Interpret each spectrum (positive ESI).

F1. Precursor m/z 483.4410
strong (>30%): 57.0707 [C4H9+] 71.0862 [C5H11+] 85.1017 [C6H13+] 101.0603 [C5H9O2+] 111.0444 [C6H7O2+] 129.0548 [C6H9O3+] 147.0651 [C6H11O4+] 297.2430 [C18H33O3+ loss of C12H26O]
medium (5-30%): 55.0550 [C4H7+] 59.0612 83.0498 [C5H7O+] 88.1127 99.1175 [C7H15+] 128.9532 315.2515
weak (<5%): 135.0812 [C9H11O+] 412.3416 483.4382 [precursor]
Result: Likely formula C30H58O4 ([M+H]+, ion C30H59O4+). Retention time: 14.1 min.
Possible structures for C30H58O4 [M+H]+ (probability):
bis(10-methylundecyl) hexanedioate, CC(C)CCCCCCCCCOC(=O)CCCCC(=O)OCCCCCCCCCC(C)C: 0.24
didodecyl hexanedioate, CCCCCCCCCCCCOC(=O)CCCCC(=O)OCCCCCCCCCCCC: 0.09
bis(2-ethyldecyl) hexanedioate, CCCCCCCCC(CC)COC(=O)CCCCC(=O)OCC(CC)CCCCCCCC: 0.05
bis(2-butyloctyl) hexanedioate, CCCCCCC(CCCC)COC(=O)CCCCC(=O)OCC(CCCC)CCCCCC: 0.04
not listed: 0.58

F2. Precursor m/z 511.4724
strong (>30%): 57.0707 [C4H9+] 71.0862 [C5H11+] 85.1017 [C6H13+] 101.0601 [C5H9O2+] 111.0444 [C6H7O2+] 129.0547 [C6H9O3+] 147.0651 [C6H11O4+]
medium (5-30%): 55.0550 [C4H7+] 83.0496 [C5H7O+] 99.1173 [C7H15+] 113.1327 [C8H17+] 127.1483 [C9H19+] 311.2577 [C19H35O3+] 329.2690 [C19H37O4+ loss of C13H26]
weak (<5%): 69.0706 [C5H9+] 97.1020 111.1171 312.2592
Result: The ion is C32H63O4+. Retention time: 14.1 min.

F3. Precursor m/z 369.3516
strong (>30%): 81.0704 [C6H9+] 95.0859 [C7H11+] 147.1167 [C11H15+] 161.1323 [C12H17+] 369.3512 [precursor]
medium (5-30%): 69.0705 [C5H9+] 83.0861 [C6H11+] 97.1015 [C7H13+] 105.0702 [C8H9+] 107.0858 [C8H11+] 109.1015 [C8H13+] 119.0856 [C9H11+] 121.1012 [C9H13+] 123.1170 [C9H15+] 133.1012 [C10H13+] 135.1168 [C10H15+] 149.1325 [C11H17+] 175.1479 [C13H19+ loss of C14H26]
Result: The ion is C27H45+. May be an in-source fragment. Retention time: 14.1 min.

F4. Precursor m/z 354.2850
strong (>30%): 103.0757 [C5H11O2+]
medium (5-30%): 59.0499 [C3H7O+] 87.0446 [C4H7O2+] 175.1328 [C9H19O3+ loss of C8H21NO3]
weak (<5%): 89.0602 101.0965 104.0790 119.0704 163.1326
Result: Likely formula C17H36O6 ([M+NH4]+, ion C17H40NO6+). Retention time: 14.1 min.
Possible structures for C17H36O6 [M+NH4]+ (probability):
CCCCOCCOCCOCOCCOCCOCCCC: 0.42
not listed: 0.58

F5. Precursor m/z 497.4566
strong (>30%): 57.0707 [C4H9+] 71.0862 [C5H11+] 85.1018 [C6H13+] 101.0601 [C5H9O2+] 111.0443 [C6H7O2+] 129.0547 [C6H9O3+] 147.0651 [C6H11O4+]
medium (5-30%): 55.0549 [C4H7+] 83.0498 [C5H7O+] 99.1172 [C7H15+] 113.1327 [C8H17+] 297.2418 [C18H33O3+] 311.2583 [C19H35O3+ loss of C12H26O] 315.2534 [C18H35O4+ loss of C13H26]
weak (<5%): 69.0707 72.0895 83.0861 88.1128
Result: The ion is C31H61O4+. Class: Fatty Acyls. Retention time: 14.1 min.

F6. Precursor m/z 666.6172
strong (>30%): 369.3512 [C27H45+]
medium (5-30%): 69.0706 [C5H9+] 71.0861 [C5H11+] 81.0705 [C6H9+] 83.0861 [C6H11+] 93.0703 [C7H9+] 95.0859 [C7H11+] 107.0858 [C8H11+] 109.1015 [C8H13+] 121.1013 [C9H13+] 123.1169 [C9H15+] 133.1012 [C10H13+] 135.1169 [C10H15+] 147.1168 [C11H15+] 149.1325 [C11H17+] 161.1324 [C12H17+] 175.1479 [C13H19+] 370.3543
Result: [M+NH4]+ of CE 18:2, C45H76O2 (rule-based lipid annotation). The chain is known only by its carbons and double bonds. Retention time: 14.2 min.

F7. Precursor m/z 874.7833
strong (>30%): 67.0550 [C5H7+] 69.0706 [C5H9+] 71.0861 [C5H11+] 81.0705 [C6H9+] 83.0861 [C6H11+] 95.0860 [C7H11+] 109.1014 [C8H13+] 575.5027 [C37H67O4+] 576.5068 577.5182 [C37H69O4+] 601.5183 [C39H69O4+]
medium (5-30%): 79.0548 [C6H7+] 85.1017 [C6H13+] 93.0704 [C7H9+] 97.1016 [C7H13+] 121.1014 [C9H13+] 578.5229 602.5212
Result: triacylglycerol; TG 52:3; C55H100O6; [M+NH4]+. Retention time: 14.2 min.

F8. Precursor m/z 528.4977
strong (>30%): 57.0706 [C4H9+] 59.0611 71.0862 [C5H11+] 85.1017 [C6H13+] 101.0600 [C5H9O2+] 111.0442 [C6H7O2+] 129.0546 [C6H9O3+] 147.0650 [C6H11O4+] 311.2578
medium (5-30%): 55.0551 [C4H7+] 83.0499 [C5H7O+] 88.1126 99.1174 [C7H15+] 113.1332 [C8H17+] 127.1488 [C9H19+] 329.2670 511.4727 [C32H63O4+ loss of NH3]
weak (<5%): 512.4769
Result: The ion is C32H66NO4+. Retention time: 14.2 min.

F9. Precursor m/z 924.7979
strong (>30%): 67.0549 [C5H7+] 69.0706 [C5H9+] 79.0551 [C6H7+] 81.0705 [C6H9+] 83.0863 [C6H11+] 88.1129 91.0545 [C7H7+] 93.0704 [C7H9+] 95.0860 [C7H11+] 107.0859 [C8H11+] 109.1014 [C8H13+] 119.0859 [C9H11+] 121.1018 [C9H13+] 133.1014 [C10H13+] 135.1176 [C10H15+] 577.5191 [C37H69O4+] 603.5328 [C39H71O4+] 625.5180 [C41H69O4+]
Result: The ion is C59H106NO6+. Retention time: 14.2 min.

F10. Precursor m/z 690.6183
strong (>30%): 369.3513 [C27H45+]
medium (5-30%): 67.0550 [C5H7+] 81.0704 [C6H9+] 83.0861 [C6H11+] 95.0860 [C7H11+] 107.0858 [C8H11+] 109.1015 [C8H13+] 119.0860 [C9H11+] 121.1014 [C9H13+] 133.1011 [C10H13+] 135.1168 [C10H15+] 147.1167 [C11H15+] 149.1325 [C11H17+] 161.1323 [C12H17+] 175.1477 [C13H19+] 243.2110 [C18H27+] 370.3539 413.2657
Result: [M+NH4]+ of CE 20:4, C47H76O2 (rule-based lipid annotation). Retention time: 14.3 min.

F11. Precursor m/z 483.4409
strong (>30%): 57.0707 [C4H9+] 71.0862 [C5H11+] 85.1017 [C6H13+] 101.0600 [C5H9O2+] 111.0444 [C6H7O2+] 129.0548 [C6H9O3+] 147.0649 [C6H11O4+] 297.2421 [C18H33O3+ loss of C12H26O]
medium (5-30%): 55.0551 [C4H7+] 59.0611 80.9487 83.0495 [C5H7O+] 88.1128 97.1021 [C7H13+] 99.1175 [C7H15+]
weak (<5%): 58.0739 89.0600 91.9362
Result: Likely formula C30H58O4 ([M+H]+, ion C30H59O4+). Retention time: 14.3 min.
Possible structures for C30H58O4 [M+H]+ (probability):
bis(10-methylundecyl) hexanedioate, CC(C)CCCCCCCCCOC(=O)CCCCC(=O)OCCCCCCCCCC(C)C: 0.24
didodecyl hexanedioate, CCCCCCCCCCCCOC(=O)CCCCC(=O)OCCCCCCCCCCCC: 0.09
bis(2-ethyldecyl) hexanedioate, CCCCCCCCC(CC)COC(=O)CCCCC(=O)OCC(CC)CCCCCCCC: 0.05
bis(2-butyloctyl) hexanedioate, CCCCCCC(CCCC)COC(=O)CCCCC(=O)OCC(CCCC)CCCCCC: 0.04
not listed: 0.58

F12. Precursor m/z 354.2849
strong (>30%): 103.0757 [C5H11O2+]
medium (5-30%): 59.0499 [C3H7O+] 87.0446 [C4H7O2+] 175.1327 [C9H19O3+ loss of C8H21NO3]
weak (<5%): 89.0603 101.0965 104.0791 119.0706 163.1325
Result: Likely formula C17H36O6 ([M+NH4]+, ion C17H40NO6+). Class: Organooxygen compounds. Retention time: 14.3 min.
Possible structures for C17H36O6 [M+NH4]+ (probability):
CCCCOCCOCCOCOCCOCCOCCCC: 0.42
not listed: 0.58

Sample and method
Run details: run type: pooled QC
Study: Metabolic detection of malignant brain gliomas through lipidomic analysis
